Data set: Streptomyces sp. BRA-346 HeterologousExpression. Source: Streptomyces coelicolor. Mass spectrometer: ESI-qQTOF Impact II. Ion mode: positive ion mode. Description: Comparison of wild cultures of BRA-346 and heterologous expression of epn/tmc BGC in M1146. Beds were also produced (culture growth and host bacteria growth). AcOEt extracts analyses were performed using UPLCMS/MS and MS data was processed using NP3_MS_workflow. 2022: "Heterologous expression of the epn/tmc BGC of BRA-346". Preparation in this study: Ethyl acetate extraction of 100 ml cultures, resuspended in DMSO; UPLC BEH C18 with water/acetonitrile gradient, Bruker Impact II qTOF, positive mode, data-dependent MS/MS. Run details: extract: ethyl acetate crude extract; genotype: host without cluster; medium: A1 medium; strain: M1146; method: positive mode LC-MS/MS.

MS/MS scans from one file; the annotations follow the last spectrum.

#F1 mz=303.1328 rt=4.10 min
303.134 Th / 1232 = C16H19N2O4+ precursor
241.954 Th / 449
223.944 Th / 688
169.098 Th / 1381 = C8H13N2O2+
153.075 Th / 446
152.070 Th / 10000 = C8H10NO2+
140.070 Th / 311
135.064 Th / 364
134.060 Th / 7749 = C8H8NO+
124.076 Th / 658 = C7H10NO+
#F2 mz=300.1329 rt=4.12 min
300.133 Th / 5913 = C16H18N3O3+ precursor
283.109 Th / 2328
282.123 Th / 10000 = C16H16N3O2+ loss of H2O
175.086 Th / 4268 = C10H11N2O+
167.081 Th / 2507 = C8H11N2O2+
157.076 Th / 4058 = C10H9N2+
155.081 Th / 2732 = C7H11N2O2+
146.060 Th / 2791 = C9H8NO+
132.044 Th / 1744 = C8H6NO+
130.065 Th / 7388 = C9H8N+
#F3 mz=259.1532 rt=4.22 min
241.144 Th / 2439 = C13H21O4+ loss of H2O
223.133 Th / 2479 = C13H19O3+ loss of 2 H2O
205.122 Th / 3826 = C13H17O2+ loss of 3 H2O
199.133 Th / 10000 = C11H19O3+ loss of C2H4O2
181.122 Th / 7612 = C11H17O2+ loss of C2H6O3
119.085 Th / 1584 = C9H11+
107.085 Th / 5547 = C8H11+
95.085 Th / 1483 = C7H11+
91.054 Th / 3633 = C7H7+
79.054 Th / 1907 = C6H7+
#F4 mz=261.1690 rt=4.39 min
225.148 Th / 1106 = C13H21O3+ loss of 2 H2O
207.138 Th / 4189 = C13H19O2+ loss of 3 H2O
157.085 Th / 1263 = C8H13O3+
109.101 Th / 10000 = C8H13+
107.086 Th / 1278 = C8H11+
95.085 Th / 977 = C7H11+
91.054 Th / 1838 = C7H7+
81.070 Th / 1226 = C6H9+
79.054 Th / 1125 = C6H7+
67.055 Th / 977 = C5H7+
#F5 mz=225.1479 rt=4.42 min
225.148 Th / 1375 = C13H21O3+ precursor
207.137 Th / 6162 = C13H19O2+ loss of H2O
109.101 Th / 10000 = C8H13+
107.085 Th / 2100 = C8H11+
105.045 Th / 992
93.070 Th / 1841 = C7H9+
91.054 Th / 1919 = C7H7+
81.071 Th / 1588 = C6H9+
79.054 Th / 1692 = C6H7+
67.054 Th / 1731 = C5H7+
#F6 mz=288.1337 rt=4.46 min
211.145 Th / 305
196.080 Th / 756
195.076 Th / 10000 = C9H11N2O3+ loss of C6H7N
174.054 Th / 759 = C10H8NO2+
153.066 Th / 1527 = C7H9N2O2+
146.061 Th / 315
132.045 Th / 848 = C8H6NO+
125.071 Th / 5420 = C6H9N2O+
120.044 Th / 455 = C7H6NO+
70.065 Th / 514 = C4H8N+
#F7 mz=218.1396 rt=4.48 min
218.140 Th / 213 = C11H16N5+ precursor
163.079 Th / 289
162.077 Th / 3557 = C7H8N5+ loss of C4H8
151.080 Th / 507
150.077 Th / 10000 = C6H8N5+ loss of C5H8
133.051 Th / 1375 = C6H5N4+ loss of C5H11N
123.066 Th / 212
108.056 Th / 237
106.040 Th / 324
#F8 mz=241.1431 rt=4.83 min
241.143 Th / 1573 = C13H21O4+ precursor
171.101 Th / 10000 = C9H15O3+ loss of C4H6O
153.090 Th / 1384
153.054 Th / 1901 = C8H9O3+ loss of C5H12O
107.085 Th / 1471 = C8H11+
105.044 Th / 1608
93.070 Th / 2964 = C7H9+
91.054 Th / 2091 = C7H7+
79.054 Th / 2683 = C6H7+
71.050 Th / 2527 = C4H7O+
#F9 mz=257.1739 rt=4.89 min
221.153 Th / 4875 = C14H21O2+ loss of 2 H2O
183.101 Th / 1736 = C10H15O3+ loss of C4H10O
123.116 Th / 10000 = C9H15+
121.101 Th / 1245 = C9H13+
107.085 Th / 1212 = C8H11+
95.085 Th / 1528 = C7H11+
93.070 Th / 1648 = C7H9+
91.054 Th / 1769 = C7H7+
81.070 Th / 4368 = C6H9+
79.054 Th / 1917 = C6H7+
#F10 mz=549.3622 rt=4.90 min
258.178 Th / 1526
257.175 Th / 10000 = C14H25O4+
239.164 Th / 1146 = C14H23O3+
222.157 Th / 249
221.154 Th / 2316 = C14H21O2+
183.101 Th / 351
171.102 Th / 379
123.117 Th / 1500 = C9H15+
121.101 Th / 209
#F11 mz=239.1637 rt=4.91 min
221.153 Th / 10000 = C14H21O2+ loss of H2O
171.101 Th / 2114 = C9H15O3+ loss of C5H8
123.116 Th / 9546 = C9H15+
121.101 Th / 2152 = C9H13+
107.085 Th / 1876 = C8H11+
95.085 Th / 1818 = C7H11+
93.070 Th / 1340 = C7H9+
91.054 Th / 1781 = C7H7+
81.070 Th / 4622 = C6H9+
79.055 Th / 1838 = C6H7+
#F12 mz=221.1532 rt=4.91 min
221.153 Th / 10000 = C14H21O2+ precursor
159.116 Th / 2201 = C12H15+ loss of C2H6O2
147.116 Th / 3103 = C11H15+ loss of C3H6O2
145.102 Th / 1722 = C11H13+ loss of C3H8O2
121.101 Th / 1056 = C9H13+
119.086 Th / 1218 = C9H11+
117.070 Th / 1024 = C9H9+
107.085 Th / 1300 = C8H11+
105.070 Th / 3152 = C8H9+
91.054 Th / 4111 = C7H7+
#F13 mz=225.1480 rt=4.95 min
207.137 Th / 1609 = C13H19O2+ loss of H2O
127.075 Th / 2048 = C7H11O2+ loss of C6H10O
117.055 Th / 1545
109.101 Th / 10000 = C8H13+
107.085 Th / 1060 = C8H11+
101.060 Th / 1427 = C5H9O2+
95.085 Th / 1597 = C7H11+
93.070 Th / 1127 = C7H9+
91.055 Th / 1685 = C7H7+
81.069 Th / 1136 = C6H9+
#F14 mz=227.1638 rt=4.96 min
209.153 Th / 1306 = C13H21O2+ loss of H2O
127.075 Th / 3323 = C7H11O2+
117.054 Th / 2468 = C5H9O3+
109.101 Th / 10000 = C8H13+
101.060 Th / 2428 = C5H9O2+
95.085 Th / 1670 = C7H11+
91.054 Th / 948 = C7H7+
83.049 Th / 1218 = C5H7O+
81.070 Th / 1266 = C6H9+
79.054 Th / 974 = C6H7+
#F15 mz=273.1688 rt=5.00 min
255.158 Th / 3044 = C14H23O4+ loss of H2O
237.148 Th / 2319 = C14H21O3+ loss of 2 H2O
219.138 Th / 4246 = C14H19O2+ loss of 3 H2O
213.148 Th / 10000 = C12H21O3+ loss of C2H4O2
195.138 Th / 8682 = C12H19O2+ loss of C2H6O3
141.091 Th / 1048 = C8H13O2+
121.101 Th / 8838 = C9H13+
95.085 Th / 1072 = C7H11+
93.070 Th / 2281 = C7H9+
91.054 Th / 2380 = C7H7+
#F16 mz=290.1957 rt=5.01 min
256.162 Th / 1322
255.158 Th / 10000 = C14H23O4+ loss of H2O + NH3
237.147 Th / 2537
219.139 Th / 2253 = C14H19O2+ loss of H9NO3
213.148 Th / 6494 = C12H21O3+ loss of C2H7NO2
195.137 Th / 2012 = C12H19O2+ loss of C2H9NO3
121.101 Th / 2969 = C9H13+
95.086 Th / 720 = C7H11+
93.070 Th / 1028 = C7H9+
81.070 Th / 822 = C6H9+
#F17 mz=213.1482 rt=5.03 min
195.138 Th / 10000 = C12H19O2+ loss of H2O
157.086 Th / 2854 = C8H13O3+ loss of C4H8
141.093 Th / 1803
121.101 Th / 2308 = C9H13+ loss of C3H8O3
107.086 Th / 1816 = C8H11+
95.085 Th / 8496 = C7H11+
81.070 Th / 5811 = C6H9+
79.055 Th / 2465 = C6H7+
67.054 Th / 2698 = C5H7+
55.055 Th / 2166 = C4H7+
#F18 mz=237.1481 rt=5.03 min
237.149 Th / 539 = C14H21O3+ precursor
219.138 Th / 1759 = C14H19O2+ loss of H2O
122.104 Th / 718
121.101 Th / 10000 = C9H13+
105.070 Th / 735 = C8H9+
105.044 Th / 478
95.048 Th / 289
93.069 Th / 2318 = C7H9+
91.054 Th / 1256 = C7H7+
79.055 Th / 699 = C6H7+
#F19 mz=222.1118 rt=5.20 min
180.101 Th / 561
163.076 Th / 1027 = C10H11O2+ loss of C2H5NO
138.092 Th / 270
122.069 Th / 460
121.065 Th / 10000 = C8H9O+
105.044 Th / 825
103.053 Th / 1142
93.070 Th / 764 = C7H9+
91.055 Th / 574 = C7H7+
77.038 Th / 250
#F20 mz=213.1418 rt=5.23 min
213.141 Th / 2639 = C11H21N2S+ precursor
195.135 Th / 629
168.089 Th / 560
132.068 Th / 446
131.064 Th / 10000 = C5H11N2S+ loss of C6H10
116.006 Th / 731
97.077 Th / 663 = C5H9N2+
90.037 Th / 6982 = C3H8NS+
86.006 Th / 446 = C3H4NS+
83.086 Th / 1943 = C6H11+

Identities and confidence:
F1 (303.1328): Composition C16H19N2O4+; not identified further.
F2 (300.1329): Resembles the [M+H]+ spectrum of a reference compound (CC(C)CC1NC(=O)C2CC3(O)c4ccccc4NC3N2C1=O, m/z 316.1656); the precursor differs by -CH4. Formula C16H17N3O3, [M+H]+. The link is tentative.
F3 (259.1532): Likely formula C13H22O5 ([M+H]+, ion C13H23O5+).
F4 (261.1690): Likely formula C13H24O5 ([M+H]+, ion C13H25O5+).
F5 (225.1479): Composition C13H21O3+; not identified further.
F6 (288.1337): Composition C15H18N3O3+; not identified further.
F7 (218.1396): Likely formula C11H15N5 ([M+H]+, ion C11H16N5+).
Candidates for C11H15N5 [M+H]+, with the chance of each: 9-methyl-N-(3-methylbut-2-enyl)purin-6-amine, CC(C)=CCNc1ncnc2c1ncn2C, p=0.50; CC(C)=CCNc1ncnc2c1cnn2C, p=0.07; 7-methyl-N-(3-methylbut-2-enyl)purin-6-amine, CC(C)=CCNc1ncnc2ncn(C)c12, p=0.07; something else, p=0.36
F8 (241.1431): Composition C13H21O4+; not identified further.
F9 (257.1739): Composition C14H25O4+; not identified further. Co-elutes with F10, which gives this ion as a fragment: possibly formed in the source.
F10 (549.3622): Composition C28H53O10+; not identified further.
F11 (239.1637): Composition C14H23O3+; not identified further.
F12 (221.1532): Composition C14H21O2+; not identified further. May be an in-source fragment of F9.
F13 (225.1480): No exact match. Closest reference: 3-hydroxy-4-decenoic acid, CCCCCC=CC(O)CC(=O)O ([M+H-H2O]+ 169.1223), shifted by +56.0262 (+C3H4O). That gives C13H21O3+. Treat the relationship as a lead only.
F14 (227.1638): Likely formula C13H22O3 ([M+H]+, ion C13H23O3+).
F15 (273.1688): Likely formula C14H24O5 ([M+H]+, ion C14H25O5+).
F16 (290.1957): Likely formula C14H24O5 ([M+NH4]+, ion C14H28NO5+).
F17 (213.1482): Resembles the [M+H-2H2O]+ spectrum of 12-Hydroxy lauric acid (O=C(O)CCCCCCCCCCCO, m/z 181.1587); the precursor differs by +O2. Ion formula C12H21O3+. The scaffold is a hypothesis. May be an in-source fragment of F15.
F18 (237.1481): Composition C14H21O3+; not identified further. May be an in-source fragment of F15.
F19 (222.1118): Composition C12H16NO3+; not identified further.
F20 (213.1418): Likely formula C11H20N2S ([M+H]+, ion C11H21N2S+).
